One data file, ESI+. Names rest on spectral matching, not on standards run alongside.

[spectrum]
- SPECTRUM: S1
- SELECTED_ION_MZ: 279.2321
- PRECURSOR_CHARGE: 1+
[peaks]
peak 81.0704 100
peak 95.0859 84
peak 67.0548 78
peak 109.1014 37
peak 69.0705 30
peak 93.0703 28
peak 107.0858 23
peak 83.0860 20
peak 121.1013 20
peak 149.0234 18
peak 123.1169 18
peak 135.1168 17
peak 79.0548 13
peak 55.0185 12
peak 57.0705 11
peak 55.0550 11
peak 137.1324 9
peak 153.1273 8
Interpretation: [M+H-H2O]+ of FA 18:2;O, C18H32O3; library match, given at the level the spectrum supports. Elutes at 6.4 min.
Annotated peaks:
- 55.0550 C4H7+
- 57.0705 C4H9+
- 67.0548 C5H7+
- 69.0705 C5H9+
- 79.0548 C6H7+
- 81.0704 C6H9+
- 83.0860 C6H11+
- 93.0703 C7H9+
- 95.0859 C7H11+
- 107.0858 C8H11+
- 109.1014 C8H13+
- 137.1324 C10H17+

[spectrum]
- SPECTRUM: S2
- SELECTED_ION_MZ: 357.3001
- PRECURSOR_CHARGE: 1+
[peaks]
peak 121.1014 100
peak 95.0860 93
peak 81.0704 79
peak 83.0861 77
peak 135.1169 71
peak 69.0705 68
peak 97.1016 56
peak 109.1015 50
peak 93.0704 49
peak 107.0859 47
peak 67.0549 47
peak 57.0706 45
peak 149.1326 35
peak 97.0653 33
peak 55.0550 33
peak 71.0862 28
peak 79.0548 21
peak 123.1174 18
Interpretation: Lipid MG 18:1 (C21H40O4, [M+H]+), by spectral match. Elutes at 6.1 min.
Annotated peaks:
- 55.0550 C4H7+
- 57.0706 C4H9+
- 67.0549 C5H7+
- 69.0705 C5H9+
- 71.0862 C5H11+
- 79.0548 C6H7+
- 81.0704 C6H9+
- 83.0861 C6H11+
- 93.0704 C7H9+
- 95.0860 C7H11+
- 97.0653 C6H9O+
- 97.1016 C7H13+
- 107.0859 C8H11+
- 109.1015 C8H13+
- 149.1326 C11H17+

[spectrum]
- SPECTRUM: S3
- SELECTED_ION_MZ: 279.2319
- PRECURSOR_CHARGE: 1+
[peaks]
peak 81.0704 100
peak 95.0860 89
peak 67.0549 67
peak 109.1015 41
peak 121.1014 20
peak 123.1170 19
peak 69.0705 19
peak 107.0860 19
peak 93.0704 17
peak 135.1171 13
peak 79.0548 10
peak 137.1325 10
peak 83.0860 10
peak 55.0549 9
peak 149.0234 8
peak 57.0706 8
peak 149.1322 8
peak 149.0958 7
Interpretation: Lipid FA 18:2;O (C18H32O3, [M+H-H2O]+), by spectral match. The places of the oxygens and of any double bond are not determined. Elutes at 6.5 min.
Annotated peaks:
- 55.0549 C4H7+
- 57.0706 C4H9+
- 67.0549 C5H7+
- 69.0705 C5H9+
- 79.0548 C6H7+
- 81.0704 C6H9+
- 83.0860 C6H11+
- 93.0704 C7H9+
- 95.0860 C7H11+
- 107.0860 C8H11+
- 109.1015 C8H13+
- 137.1325 C10H17+
- 149.0958 C10H13O+
- 149.1322 C11H17+

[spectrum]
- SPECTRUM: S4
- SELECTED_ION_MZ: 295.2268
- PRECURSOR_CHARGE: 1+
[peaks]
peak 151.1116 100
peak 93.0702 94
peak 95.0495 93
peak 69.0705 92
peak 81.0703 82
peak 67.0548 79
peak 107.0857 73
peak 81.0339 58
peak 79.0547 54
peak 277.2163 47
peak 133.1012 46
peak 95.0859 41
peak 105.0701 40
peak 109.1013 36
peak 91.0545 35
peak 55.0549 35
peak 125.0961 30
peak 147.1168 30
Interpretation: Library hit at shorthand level: FA 18:3;O | C18H30O3 | [M+H]+. The places of the oxygens and of any double bond are not determined. Elutes at 6.0 min.
Annotated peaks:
- 55.0549 C4H7+
- 67.0548 C5H7+
- 69.0705 C5H9+
- 79.0547 C6H7+
- 81.0339 C5H5O+
- 81.0703 C6H9+
- 91.0545 C7H7+
- 93.0702 C7H9+
- 95.0495 C6H7O+
- 95.0859 C7H11+
- 105.0701 C8H9+
- 107.0857 C8H11+
- 109.1013 C8H13+
- 125.0961 C8H13O+
- 151.1116 C10H15O+
- 277.2163 C18H29O2+

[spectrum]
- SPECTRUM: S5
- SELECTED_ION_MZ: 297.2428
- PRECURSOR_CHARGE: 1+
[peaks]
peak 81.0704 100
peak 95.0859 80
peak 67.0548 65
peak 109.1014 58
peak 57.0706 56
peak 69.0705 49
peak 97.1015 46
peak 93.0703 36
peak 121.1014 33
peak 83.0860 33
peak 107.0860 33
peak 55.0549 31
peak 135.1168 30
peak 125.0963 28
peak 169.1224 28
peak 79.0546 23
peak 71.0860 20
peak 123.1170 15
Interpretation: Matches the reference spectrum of FA 18:2;O: C18H32O3, ion [M+H]+. Elutes at 6.2 min.
Annotated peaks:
- 55.0549 C4H7+
- 57.0706 C4H9+
- 67.0548 C5H7+
- 69.0705 C5H9+
- 71.0860 C5H11+
- 79.0546 C6H7+
- 81.0704 C6H9+
- 83.0860 C6H11+
- 93.0703 C7H9+
- 95.0859 C7H11+
- 97.1015 C7H13+
- 107.0860 C8H11+
- 109.1014 C8H13+
- 125.0963 C8H13O+

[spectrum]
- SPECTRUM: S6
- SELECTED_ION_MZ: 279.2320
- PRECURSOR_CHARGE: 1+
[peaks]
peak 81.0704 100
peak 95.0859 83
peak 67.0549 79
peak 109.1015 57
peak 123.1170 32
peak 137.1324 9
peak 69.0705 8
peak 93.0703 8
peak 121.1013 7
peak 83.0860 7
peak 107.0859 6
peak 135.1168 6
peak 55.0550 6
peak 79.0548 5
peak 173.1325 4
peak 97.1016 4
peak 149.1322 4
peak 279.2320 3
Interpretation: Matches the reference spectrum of FA 18:3: C18H30O2, ion [M+H]+. Elutes at 6.9 min.
Annotated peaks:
- 55.0550 C4H7+
- 67.0549 C5H7+
- 69.0705 C5H9+
- 79.0548 C6H7+
- 81.0704 C6H9+
- 83.0860 C6H11+
- 93.0703 C7H9+
- 95.0859 C7H11+
- 97.1016 C7H13+
- 107.0859 C8H11+
- 109.1015 C8H13+
- 137.1324 C10H17+
- 149.1322 C11H17+
- 279.2320 C18H31O2+ precursor

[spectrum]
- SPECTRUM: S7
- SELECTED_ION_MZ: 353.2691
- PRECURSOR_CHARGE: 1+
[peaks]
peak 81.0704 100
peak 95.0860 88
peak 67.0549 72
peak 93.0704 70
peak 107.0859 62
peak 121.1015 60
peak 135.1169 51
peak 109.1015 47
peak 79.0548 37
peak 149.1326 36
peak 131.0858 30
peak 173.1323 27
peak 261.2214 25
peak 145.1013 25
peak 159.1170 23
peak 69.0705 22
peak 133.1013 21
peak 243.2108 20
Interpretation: MG 18:3, C21H36O4, [M+H]+ (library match). Double-bond position and branching are not determined. Elutes at 6.3 min.
Annotated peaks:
- 67.0549 C5H7+
- 69.0705 C5H9+
- 79.0548 C6H7+
- 81.0704 C6H9+
- 93.0704 C7H9+
- 95.0860 C7H11+
- 107.0859 C8H11+
- 109.1015 C8H13+
- 131.0858 C10H11+
- 145.1013 C11H13+
- 149.1326 C11H17+
- 159.1170 C12H15+
- 173.1323 C13H17+
- 243.2108 C18H27+
- 261.2214 C18H29O+

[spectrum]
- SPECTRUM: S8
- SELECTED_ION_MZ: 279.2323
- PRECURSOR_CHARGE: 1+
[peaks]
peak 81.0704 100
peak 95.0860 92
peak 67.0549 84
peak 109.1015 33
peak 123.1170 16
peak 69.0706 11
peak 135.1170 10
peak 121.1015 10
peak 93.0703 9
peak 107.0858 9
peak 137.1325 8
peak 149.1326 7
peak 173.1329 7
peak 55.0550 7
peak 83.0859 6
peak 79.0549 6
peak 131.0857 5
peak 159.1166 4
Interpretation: C18H30O2, seen as [M+H]+: FA 18:3. Elutes at 6.6 min.
Annotated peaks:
- 55.0550 C4H7+
- 67.0549 C5H7+
- 69.0706 C5H9+
- 79.0549 C6H7+
- 81.0704 C6H9+
- 83.0859 C6H11+
- 93.0703 C7H9+
- 95.0860 C7H11+
- 107.0858 C8H11+
- 109.1015 C8H13+
- 131.0857 C10H11+
- 137.1325 C10H17+
- 149.1326 C11H17+

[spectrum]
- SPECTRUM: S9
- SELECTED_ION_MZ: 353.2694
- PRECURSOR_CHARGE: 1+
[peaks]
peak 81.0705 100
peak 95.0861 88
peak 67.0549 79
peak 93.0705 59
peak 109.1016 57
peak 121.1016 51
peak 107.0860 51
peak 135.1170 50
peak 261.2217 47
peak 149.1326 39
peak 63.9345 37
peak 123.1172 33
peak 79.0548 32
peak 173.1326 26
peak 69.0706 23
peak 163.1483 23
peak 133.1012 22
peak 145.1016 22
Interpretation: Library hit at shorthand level: MG 18:3 | C21H36O4 | [M+H]+. The chain is known only by its carbons and double bonds. Elutes at 6.6 min.
Annotated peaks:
- 67.0549 C5H7+
- 69.0706 C5H9+
- 79.0548 C6H7+
- 81.0705 C6H9+
- 93.0705 C7H9+
- 95.0861 C7H11+
- 107.0860 C8H11+
- 109.1016 C8H13+
- 145.1016 C11H13+
- 149.1326 C11H17+
- 163.1483 C12H19+
- 173.1326 C13H17+
- 261.2217 C18H29O+

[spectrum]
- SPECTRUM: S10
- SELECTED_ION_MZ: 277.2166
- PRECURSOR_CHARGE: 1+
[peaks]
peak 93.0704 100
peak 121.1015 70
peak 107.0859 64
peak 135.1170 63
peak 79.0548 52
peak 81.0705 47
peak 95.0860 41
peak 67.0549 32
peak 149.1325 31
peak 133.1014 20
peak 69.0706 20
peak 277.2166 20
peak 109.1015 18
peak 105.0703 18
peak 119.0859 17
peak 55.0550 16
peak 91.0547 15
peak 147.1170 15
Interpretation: [M+H-H2O]+ of FA 18:3;O, C18H30O3; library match, given at the level the spectrum supports. Elutes at 6.3 min.
Annotated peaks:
- 55.0550 C4H7+
- 67.0549 C5H7+
- 69.0706 C5H9+
- 79.0548 C6H7+
- 81.0705 C6H9+
- 91.0547 C7H7+
- 93.0704 C7H9+
- 95.0860 C7H11+
- 105.0703 C8H9+
- 107.0859 C8H11+
- 109.1015 C8H13+
- 119.0859 C9H11+
- 149.1325 C11H17+
- 277.2166 C18H29O2+ precursor

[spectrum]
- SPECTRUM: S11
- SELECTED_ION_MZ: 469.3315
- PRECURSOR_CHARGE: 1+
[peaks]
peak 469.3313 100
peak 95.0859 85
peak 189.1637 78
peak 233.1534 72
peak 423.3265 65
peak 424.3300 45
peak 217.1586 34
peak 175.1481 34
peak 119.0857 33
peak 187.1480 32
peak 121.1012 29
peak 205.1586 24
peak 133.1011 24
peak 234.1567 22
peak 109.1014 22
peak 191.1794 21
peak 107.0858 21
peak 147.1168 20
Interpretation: Level 3: C30H44O4 | [M+H]+ | CC1(C(=O)O)CCC2(C)CCC3(C)C(=C2C1)CC(=O)C1C2(C)CCC(=O)C(C)(C)C2CCC13C or isomer. Elutes at 6.1 min.
Annotated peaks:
- 95.0859 C7H11+
- 107.0858 C8H11+
- 119.0857 C9H11+
- 175.1481 C13H19+
- 189.1637 C14H21+
- 205.1586 C14H21O+
- 217.1586 C15H21O+
- 233.1534 C15H21O2+
- 423.3265 C29H43O2+
- 469.3313 C30H45O4+ precursor

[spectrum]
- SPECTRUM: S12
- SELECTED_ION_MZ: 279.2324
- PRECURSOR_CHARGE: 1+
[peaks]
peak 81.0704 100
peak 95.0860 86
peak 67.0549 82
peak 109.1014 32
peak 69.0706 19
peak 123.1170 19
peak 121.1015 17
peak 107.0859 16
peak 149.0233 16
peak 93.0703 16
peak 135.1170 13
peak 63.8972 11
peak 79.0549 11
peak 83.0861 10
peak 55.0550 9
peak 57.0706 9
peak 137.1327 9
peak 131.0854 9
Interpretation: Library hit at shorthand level: FA 18:2;O | C18H32O3 | [M+H-H2O]+. Elutes at 6.5 min.
Annotated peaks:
- 55.0550 C4H7+
- 57.0706 C4H9+
- 67.0549 C5H7+
- 69.0706 C5H9+
- 79.0549 C6H7+
- 81.0704 C6H9+
- 83.0861 C6H11+
- 93.0703 C7H9+
- 95.0860 C7H11+
- 107.0859 C8H11+
- 109.1014 C8H13+
- 131.0854 C10H11+
- 137.1327 C10H17+

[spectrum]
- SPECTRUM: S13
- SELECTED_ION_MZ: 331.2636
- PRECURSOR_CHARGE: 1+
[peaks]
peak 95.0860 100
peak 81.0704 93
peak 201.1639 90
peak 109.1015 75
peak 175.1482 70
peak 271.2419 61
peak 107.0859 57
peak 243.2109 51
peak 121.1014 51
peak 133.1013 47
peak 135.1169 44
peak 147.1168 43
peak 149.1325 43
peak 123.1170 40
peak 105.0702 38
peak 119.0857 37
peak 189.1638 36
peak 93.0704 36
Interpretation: [M+H]+ of C22H34O2. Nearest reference: FA 20:5 ethyl ester; the fit is partial. The isomer FA 22:5 fits about as well. Elutes at 6.5 min.
Annotated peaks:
- 81.0704 C6H9+
- 93.0704 C7H9+
- 95.0860 C7H11+
- 105.0702 C8H9+
- 107.0859 C8H11+
- 109.1015 C8H13+
- 119.0857 C9H11+
- 149.1325 C11H17+
- 175.1482 C13H19+
- 189.1638 C14H21+
- 201.1639 C15H21+
- 243.2109 C18H27+

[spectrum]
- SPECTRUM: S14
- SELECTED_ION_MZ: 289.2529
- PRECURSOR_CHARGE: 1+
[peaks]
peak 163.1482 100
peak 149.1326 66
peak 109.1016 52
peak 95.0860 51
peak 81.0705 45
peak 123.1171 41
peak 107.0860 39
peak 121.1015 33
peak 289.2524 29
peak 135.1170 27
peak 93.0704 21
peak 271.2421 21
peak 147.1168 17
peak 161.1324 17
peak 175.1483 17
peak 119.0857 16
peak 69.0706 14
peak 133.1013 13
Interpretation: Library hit: CC(=CCCC(C)C1CCC(C)C12CC=C(C)C(O)C2)CO; C20H34O2; [M+H-H2O]+. Elutes at 6.4 min.
Annotated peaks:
- 69.0706 C5H9+
- 81.0705 C6H9+
- 93.0704 C7H9+
- 95.0860 C7H11+
- 107.0860 C8H11+
- 109.1016 C8H13+
- 119.0857 C9H11+
- 149.1326 C11H17+
- 161.1324 C12H17+
- 163.1482 C12H19+
- 175.1483 C13H19+
- 271.2421 C20H31+
- 289.2524 C20H33O+ precursor

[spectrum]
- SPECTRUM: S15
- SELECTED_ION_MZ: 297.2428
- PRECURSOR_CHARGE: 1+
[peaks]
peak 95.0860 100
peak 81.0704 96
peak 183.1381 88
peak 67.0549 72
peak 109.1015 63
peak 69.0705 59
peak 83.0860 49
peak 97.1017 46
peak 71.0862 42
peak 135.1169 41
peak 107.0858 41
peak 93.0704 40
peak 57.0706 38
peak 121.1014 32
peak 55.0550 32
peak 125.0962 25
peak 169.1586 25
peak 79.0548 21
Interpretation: C18H32O3, seen as [M+H]+: FA 18:2;O. The places of the oxygens and of any double bond are not determined. Elutes at 6.3 min.
Annotated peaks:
- 55.0550 C4H7+
- 57.0706 C4H9+
- 67.0549 C5H7+
- 69.0705 C5H9+
- 71.0862 C5H11+
- 79.0548 C6H7+
- 81.0704 C6H9+
- 83.0860 C6H11+
- 93.0704 C7H9+
- 95.0860 C7H11+
- 97.1017 C7H13+
- 107.0858 C8H11+
- 109.1015 C8H13+
- 125.0962 C8H13O+

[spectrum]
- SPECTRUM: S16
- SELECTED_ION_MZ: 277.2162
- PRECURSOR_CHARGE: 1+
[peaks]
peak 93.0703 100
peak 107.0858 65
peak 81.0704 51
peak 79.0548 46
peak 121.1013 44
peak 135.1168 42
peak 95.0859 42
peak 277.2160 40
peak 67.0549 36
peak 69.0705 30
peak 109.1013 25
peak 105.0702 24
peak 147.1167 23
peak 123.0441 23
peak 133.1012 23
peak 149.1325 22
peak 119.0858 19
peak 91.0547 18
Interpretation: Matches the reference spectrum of FA 18:4: C18H28O2, ion [M+H]+. Elutes at 6.1 min.
Annotated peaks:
- 67.0549 C5H7+
- 69.0705 C5H9+
- 79.0548 C6H7+
- 81.0704 C6H9+
- 91.0547 C7H7+
- 93.0703 C7H9+
- 95.0859 C7H11+
- 105.0702 C8H9+
- 107.0858 C8H11+
- 109.1013 C8H13+
- 119.0858 C9H11+
- 149.1325 C11H17+
- 277.2160 C18H29O2+ precursor

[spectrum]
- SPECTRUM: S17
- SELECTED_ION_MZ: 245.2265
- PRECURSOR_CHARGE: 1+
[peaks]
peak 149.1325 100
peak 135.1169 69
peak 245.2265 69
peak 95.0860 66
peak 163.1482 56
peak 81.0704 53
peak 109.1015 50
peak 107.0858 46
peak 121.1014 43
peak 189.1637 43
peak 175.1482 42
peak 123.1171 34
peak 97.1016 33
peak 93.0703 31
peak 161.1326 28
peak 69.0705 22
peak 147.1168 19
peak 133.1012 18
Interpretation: Unknown. Elutes at 6.7 min.

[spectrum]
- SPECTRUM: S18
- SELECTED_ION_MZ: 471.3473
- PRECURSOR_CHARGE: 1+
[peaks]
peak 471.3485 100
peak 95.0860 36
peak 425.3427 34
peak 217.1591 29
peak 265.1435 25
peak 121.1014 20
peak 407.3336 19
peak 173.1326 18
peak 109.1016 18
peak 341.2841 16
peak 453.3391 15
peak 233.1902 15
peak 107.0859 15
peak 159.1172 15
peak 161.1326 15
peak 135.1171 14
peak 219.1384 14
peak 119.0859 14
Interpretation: [M+H]+ of C30H46O4. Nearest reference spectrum 11-Keto-beta-boswellic acid, CC1CCC2(C)CCC3(C)C(=CC(=O)C4C5(C)CCC(O)C(C)(C(=O)O)C5CCC43C)C2C1C; the fit is partial, so an isomer is as likely. Ambiguous: CC1CCC2(C)CCC3(C)C(=C2C1C)CC(=O)C1C2(C)CCC(O)C(C)(C(=O)O)C2CCC13C fits too. Elutes at 7.0 min.
Annotated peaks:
- 95.0860 C7H11+
- 107.0859 C8H11+
- 109.1016 C8H13+
- 119.0859 C9H11+
- 159.1172 C12H15+
- 161.1326 C12H17+
- 173.1326 C13H17+
- 219.1384 C14H19O2+
- 233.1902 C16H25O+
- 265.1435 C15H21O4+
- 471.3485 C30H47O4+ precursor

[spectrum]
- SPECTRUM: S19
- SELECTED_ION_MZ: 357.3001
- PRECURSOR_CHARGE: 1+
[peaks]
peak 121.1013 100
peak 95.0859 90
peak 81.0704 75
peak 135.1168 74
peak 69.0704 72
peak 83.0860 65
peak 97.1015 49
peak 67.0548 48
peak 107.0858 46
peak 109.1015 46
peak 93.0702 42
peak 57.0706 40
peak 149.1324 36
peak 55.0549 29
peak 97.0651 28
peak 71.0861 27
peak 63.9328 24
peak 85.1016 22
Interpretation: [M+H]+ of MG 18:1, C21H40O4; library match, given at the level the spectrum supports. Double-bond position and branching are not determined. Elutes at 6.1 min.
Annotated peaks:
- 55.0549 C4H7+
- 57.0706 C4H9+
- 67.0548 C5H7+
- 69.0704 C5H9+
- 71.0861 C5H11+
- 81.0704 C6H9+
- 83.0860 C6H11+
- 85.1016 C6H13+
- 93.0702 C7H9+
- 95.0859 C7H11+
- 97.0651 C6H9O+
- 97.1015 C7H13+
- 107.0858 C8H11+
- 109.1015 C8H13+
- 149.1324 C11H17+

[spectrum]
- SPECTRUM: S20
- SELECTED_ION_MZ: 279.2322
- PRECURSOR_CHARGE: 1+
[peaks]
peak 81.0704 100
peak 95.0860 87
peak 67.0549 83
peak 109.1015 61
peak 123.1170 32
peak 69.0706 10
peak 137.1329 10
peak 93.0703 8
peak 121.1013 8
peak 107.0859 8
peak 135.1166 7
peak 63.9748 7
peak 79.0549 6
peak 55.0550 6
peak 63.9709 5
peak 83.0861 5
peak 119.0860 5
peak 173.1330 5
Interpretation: FA 18:2;O, C18H32O3, [M+H-H2O]+ (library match). Only the carbons, unsaturation and extra oxygens of the chain are known. Elutes at 7.0 min.
Annotated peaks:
- 55.0550 C4H7+
- 67.0549 C5H7+
- 69.0706 C5H9+
- 79.0549 C6H7+
- 81.0704 C6H9+
- 83.0861 C6H11+
- 93.0703 C7H9+
- 95.0860 C7H11+
- 107.0859 C8H11+
- 109.1015 C8H13+
- 119.0860 C9H11+
- 137.1329 C10H17+

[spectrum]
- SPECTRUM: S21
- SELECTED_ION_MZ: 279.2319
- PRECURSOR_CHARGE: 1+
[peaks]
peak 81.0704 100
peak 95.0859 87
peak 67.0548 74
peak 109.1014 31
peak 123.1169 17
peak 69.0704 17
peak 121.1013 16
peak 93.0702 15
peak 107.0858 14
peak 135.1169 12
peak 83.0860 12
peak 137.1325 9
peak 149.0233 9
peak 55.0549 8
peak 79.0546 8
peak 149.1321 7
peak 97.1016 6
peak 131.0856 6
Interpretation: FA 18:2;O, C18H32O3, [M+H-H2O]+ (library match). Elutes at 6.4 min.
Annotated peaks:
- 55.0549 C4H7+
- 67.0548 C5H7+
- 69.0704 C5H9+
- 79.0546 C6H7+
- 81.0704 C6H9+
- 83.0860 C6H11+
- 93.0702 C7H9+
- 95.0859 C7H11+
- 97.1016 C7H13+
- 107.0858 C8H11+
- 109.1014 C8H13+
- 131.0856 C10H11+
- 137.1325 C10H17+
- 149.1321 C11H17+

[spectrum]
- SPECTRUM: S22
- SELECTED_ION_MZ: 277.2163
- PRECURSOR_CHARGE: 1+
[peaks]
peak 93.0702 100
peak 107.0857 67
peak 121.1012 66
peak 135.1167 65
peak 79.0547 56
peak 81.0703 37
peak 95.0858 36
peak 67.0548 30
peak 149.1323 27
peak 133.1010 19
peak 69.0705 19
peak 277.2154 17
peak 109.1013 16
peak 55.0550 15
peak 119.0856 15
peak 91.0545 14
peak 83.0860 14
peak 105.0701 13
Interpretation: Lipid FA 18:3;O (C18H30O3, [M+H-H2O]+), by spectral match. Elutes at 6.2 min.
Annotated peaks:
- 55.0550 C4H7+
- 67.0548 C5H7+
- 69.0705 C5H9+
- 79.0547 C6H7+
- 81.0703 C6H9+
- 83.0860 C6H11+
- 91.0545 C7H7+
- 93.0702 C7H9+
- 95.0858 C7H11+
- 105.0701 C8H9+
- 107.0857 C8H11+
- 109.1013 C8H13+
- 119.0856 C9H11+
- 149.1323 C11H17+
- 277.2154 C18H29O2+ precursor

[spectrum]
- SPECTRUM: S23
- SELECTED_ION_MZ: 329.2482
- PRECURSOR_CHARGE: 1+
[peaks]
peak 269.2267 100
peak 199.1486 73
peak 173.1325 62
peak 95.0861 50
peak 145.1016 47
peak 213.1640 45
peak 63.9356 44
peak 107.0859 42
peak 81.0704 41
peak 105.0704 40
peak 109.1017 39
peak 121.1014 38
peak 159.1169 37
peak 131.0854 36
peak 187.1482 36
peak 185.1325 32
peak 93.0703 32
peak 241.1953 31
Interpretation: [M+H]+ of C22H32O2. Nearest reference: FA 22:6; the fit is partial. Elutes at 6.3 min.
Annotated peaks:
- 81.0704 C6H9+
- 93.0703 C7H9+
- 95.0861 C7H11+
- 105.0704 C8H9+
- 107.0859 C8H11+
- 109.1017 C8H13+
- 131.0854 C10H11+
- 145.1016 C11H13+
- 159.1169 C12H15+
- 173.1325 C13H17+
- 185.1325 C14H17+
- 187.1482 C14H19+
- 199.1486 C15H19+
- 269.2267 C20H29+

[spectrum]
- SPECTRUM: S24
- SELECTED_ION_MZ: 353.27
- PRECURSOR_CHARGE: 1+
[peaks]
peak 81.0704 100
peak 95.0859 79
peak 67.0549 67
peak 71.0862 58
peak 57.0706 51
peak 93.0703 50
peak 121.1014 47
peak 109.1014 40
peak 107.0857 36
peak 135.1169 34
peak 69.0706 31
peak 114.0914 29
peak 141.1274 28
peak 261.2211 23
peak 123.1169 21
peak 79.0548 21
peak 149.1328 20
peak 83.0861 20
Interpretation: Lipid MG 18:3 (C21H36O4, [M+H]+), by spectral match. Elutes at 6.2 min.
Annotated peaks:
- 57.0706 C4H9+
- 67.0549 C5H7+
- 69.0706 C5H9+
- 79.0548 C6H7+
- 81.0704 C6H9+
- 83.0861 C6H11+
- 93.0703 C7H9+
- 95.0859 C7H11+
- 107.0857 C8H11+
- 109.1014 C8H13+
- 149.1328 C11H17+
- 261.2211 C18H29O+

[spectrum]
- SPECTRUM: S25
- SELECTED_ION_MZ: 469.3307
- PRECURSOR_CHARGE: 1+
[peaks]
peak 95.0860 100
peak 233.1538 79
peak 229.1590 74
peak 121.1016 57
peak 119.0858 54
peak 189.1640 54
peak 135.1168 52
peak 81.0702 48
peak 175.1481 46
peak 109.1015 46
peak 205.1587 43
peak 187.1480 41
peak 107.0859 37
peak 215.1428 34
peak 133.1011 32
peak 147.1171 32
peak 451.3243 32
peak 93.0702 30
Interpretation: Level 3: C30H44O4 | [M+H]+ | CC12CCC3C(C)(C)C(=O)CCC3(C)C1C(=O)CC1=C3CC(C)(C(=O)O)CCC3(C)CCC12C or isomer. Elutes at 6.9 min.
Annotated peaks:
- 81.0702 C6H9+
- 93.0702 C7H9+
- 95.0860 C7H11+
- 107.0859 C8H11+
- 109.1015 C8H13+
- 119.0858 C9H11+
- 175.1481 C13H19+
- 187.1480 C14H19+
- 189.1640 C14H21+
- 215.1428 C15H19O+

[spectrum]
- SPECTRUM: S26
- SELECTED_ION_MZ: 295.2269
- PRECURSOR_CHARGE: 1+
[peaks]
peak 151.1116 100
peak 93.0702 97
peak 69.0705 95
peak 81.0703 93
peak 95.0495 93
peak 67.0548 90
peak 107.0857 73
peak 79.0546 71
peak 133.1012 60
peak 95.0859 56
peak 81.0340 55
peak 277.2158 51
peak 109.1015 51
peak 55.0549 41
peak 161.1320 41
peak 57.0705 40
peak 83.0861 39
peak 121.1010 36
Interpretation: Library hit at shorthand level: FA 18:3;O | C18H30O3 | [M+H]+. The places of the oxygens and of any double bond are not determined. Elutes at 6.1 min.
Annotated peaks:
- 55.0549 C4H7+
- 57.0705 C4H9+
- 67.0548 C5H7+
- 69.0705 C5H9+
- 79.0546 C6H7+
- 81.0340 C5H5O+
- 81.0703 C6H9+
- 83.0861 C6H11+
- 93.0702 C7H9+
- 95.0495 C6H7O+
- 95.0859 C7H11+
- 107.0857 C8H11+
- 109.1015 C8H13+
- 151.1116 C10H15O+
- 161.1320 C12H17+
- 277.2158 C18H29O2+

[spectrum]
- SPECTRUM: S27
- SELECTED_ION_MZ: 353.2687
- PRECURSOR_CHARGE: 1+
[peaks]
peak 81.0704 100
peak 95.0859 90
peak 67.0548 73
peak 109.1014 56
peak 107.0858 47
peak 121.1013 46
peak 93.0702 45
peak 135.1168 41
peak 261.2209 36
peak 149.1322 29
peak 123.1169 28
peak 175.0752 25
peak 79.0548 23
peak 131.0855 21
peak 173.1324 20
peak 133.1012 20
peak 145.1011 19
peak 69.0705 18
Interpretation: Lipid MG 18:3 (C21H36O4, [M+H]+), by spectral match. The chain is known only by its carbons and double bonds. Elutes at 6.4 min.
Annotated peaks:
- 67.0548 C5H7+
- 69.0705 C5H9+
- 79.0548 C6H7+
- 81.0704 C6H9+
- 93.0702 C7H9+
- 95.0859 C7H11+
- 107.0858 C8H11+
- 109.1014 C8H13+
- 131.0855 C10H11+
- 145.1011 C11H13+
- 149.1322 C11H17+
- 173.1324 C13H17+
- 261.2209 C18H29O+

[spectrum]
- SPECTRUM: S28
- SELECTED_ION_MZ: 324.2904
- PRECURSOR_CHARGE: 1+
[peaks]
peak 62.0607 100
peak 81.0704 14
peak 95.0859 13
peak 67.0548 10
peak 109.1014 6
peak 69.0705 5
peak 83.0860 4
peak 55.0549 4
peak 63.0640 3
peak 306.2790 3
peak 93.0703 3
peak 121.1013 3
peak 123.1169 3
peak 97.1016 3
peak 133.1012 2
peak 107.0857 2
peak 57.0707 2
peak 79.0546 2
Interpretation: Lipid NAE 18:2 (C20H37NO2, [M+H]+), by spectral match. Elutes at 6.5 min.
Annotated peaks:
- 55.0549 C4H7+
- 57.0707 C4H9+
- 62.0607 C2H8NO+
- 67.0548 C5H7+
- 69.0705 C5H9+
- 79.0546 C6H7+
- 81.0704 C6H9+
- 83.0860 C6H11+
- 93.0703 C7H9+
- 95.0859 C7H11+
- 97.1016 C7H13+
- 107.0857 C8H11+
- 109.1014 C8H13+
- 306.2790 C20H36NO+

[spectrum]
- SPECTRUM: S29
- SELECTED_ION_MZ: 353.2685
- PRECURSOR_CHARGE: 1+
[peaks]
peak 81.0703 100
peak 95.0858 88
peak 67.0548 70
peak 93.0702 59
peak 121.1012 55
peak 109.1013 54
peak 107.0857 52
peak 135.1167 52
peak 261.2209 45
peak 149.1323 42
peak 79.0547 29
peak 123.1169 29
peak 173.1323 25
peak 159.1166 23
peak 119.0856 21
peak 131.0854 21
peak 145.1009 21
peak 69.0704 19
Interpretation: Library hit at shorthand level: MG 18:3 | C21H36O4 | [M+H]+. Elutes at 6.5 min.
Annotated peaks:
- 67.0548 C5H7+
- 69.0704 C5H9+
- 79.0547 C6H7+
- 81.0703 C6H9+
- 93.0702 C7H9+
- 95.0858 C7H11+
- 107.0857 C8H11+
- 109.1013 C8H13+
- 119.0856 C9H11+
- 131.0854 C10H11+
- 145.1009 C11H13+
- 149.1323 C11H17+
- 159.1166 C12H15+
- 173.1323 C13H17+
- 261.2209 C18H29O+

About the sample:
Species: Euphorbiaceae
Mass spectrometer: Q-Exactive Plus
Preparation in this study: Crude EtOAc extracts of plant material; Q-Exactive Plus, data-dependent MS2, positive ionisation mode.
Extract: ethyl acetate
Method: Q-Exactive Plus, ddMS2, positive mode
Material: plant crude extract
Setting: New Caledonia
Study: New Caledonian Euphorbiaceae part1
Keywords: euphorbiaceae, new-caledonia
MassIVE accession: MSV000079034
